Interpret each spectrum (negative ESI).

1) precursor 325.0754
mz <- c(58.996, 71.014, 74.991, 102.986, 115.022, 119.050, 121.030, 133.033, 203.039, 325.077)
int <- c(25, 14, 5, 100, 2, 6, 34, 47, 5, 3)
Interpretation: Level 4: C15H18O6S | [M-H]-. CE 27.5.
Fragment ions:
  58.996 C2H3S-
  71.014 C3H3O2-
  74.991 C2H3OS-
  102.986 C3H3O2S-
  119.050 C8H7O-
  121.030 C7H5O2-
  133.033 C5H9O2S- loss of C10H8O4
  203.039 C8H11O4S- loss of C7H6O2
  325.077 precursor

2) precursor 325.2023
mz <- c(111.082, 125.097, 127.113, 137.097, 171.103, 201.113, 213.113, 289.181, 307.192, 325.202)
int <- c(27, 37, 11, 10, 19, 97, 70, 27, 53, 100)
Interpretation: Composition C18H29O5-; not identified further. Estimated probability 1.00. CE 27.5.
Fragment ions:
  111.082 C7H11O-
  125.097 C8H13O-
  127.113 C8H15O- loss of C10H14O4
  137.097 C9H13O- loss of C9H16O4
  171.103 C9H15O3- loss of C9H14O2
  201.113 C10H17O4- loss of C8H12O
  213.113 C11H17O4- loss of C7H12O
  289.181 C18H25O3- loss of 2 H2O
  307.192 C18H27O4- loss of H2O
  325.202 precursor

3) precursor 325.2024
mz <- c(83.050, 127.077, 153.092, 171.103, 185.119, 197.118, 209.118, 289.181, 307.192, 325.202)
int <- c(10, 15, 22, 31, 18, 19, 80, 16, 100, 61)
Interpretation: Composition C18H29O5-; not identified further. Estimated probability 1.00. CE 27.5.
Fragment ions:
  83.050 C5H7O-
  127.077 C7H11O2- loss of C11H18O3
  153.092 C9H13O2- loss of C9H16O3
  171.103 C9H15O3- loss of C9H14O2
  185.119 C10H17O3- loss of C8H12O2
  197.118 C11H17O3- loss of C7H12O2
  209.118 C12H17O3- loss of C6H12O2
  289.181 C18H25O3- loss of 2 H2O
  307.192 C18H27O4- loss of H2O
  325.202 precursor

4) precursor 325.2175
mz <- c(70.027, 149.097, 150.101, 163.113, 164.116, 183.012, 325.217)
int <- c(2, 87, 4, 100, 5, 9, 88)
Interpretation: Ion C22H29O2-, likely [M-H]- of C22H30O2; structure open. Estimated probability 1.00. CE 27.5.
Fragment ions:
  149.097 C10H13O- loss of C12H16O
  163.113 C11H15O- loss of C11H14O
  325.217 precursor
Possible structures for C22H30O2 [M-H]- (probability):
  Cc1cc(Cc2cc(C)cc(C(C)(C)C)c2O)c(O)c(C(C)C)c1 0.19
  Cc1cc(Cc2cccc(C(C)(C)C)c2O)c(O)c(C(C)(C)C)c1 0.05
  Cc1cc(Cc2cc(C(C)(C)C)ccc2O)c(O)c(C(C)(C)C)c1 0.04
  Cc1cc(O)c(C(C)C)cc1Cc1cc(C(C)(C)C)c(O)cc1C 0.03
  Cc1cc(C(C)(C)C)cc(Cc2cc(C(C)(C)C)ccc2O)c1O (in silico) 0.03
  not listed 0.66

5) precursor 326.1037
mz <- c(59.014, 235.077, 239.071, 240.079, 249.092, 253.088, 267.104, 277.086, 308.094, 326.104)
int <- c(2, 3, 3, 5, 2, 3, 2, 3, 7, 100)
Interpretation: Ion C18H16NO5-, likely [M-H]- of C18H17NO5; structure open. Estimated probability 0.95. CE 27.5.
Fragment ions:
  59.014 C2H3O2-
  235.077 C16H11O2- loss of C2H5NO3
  239.071 C15H11O3- loss of C3H5NO2
  240.079 C15H12O3-•
  249.092 C17H13O2- loss of CH3NO3
  253.088 C16H13O3- loss of C2H3NO2
  267.104 C17H15O3- loss of CHNO2
  308.094 C18H14NO4- loss of H2O
  326.104 precursor

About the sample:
Study organism: Juncus setchuensis
Mass spectrometer: Q Exactive
Data set: Reference metabolome of Juncus setchuensis, several tissues, redundant spectra removed
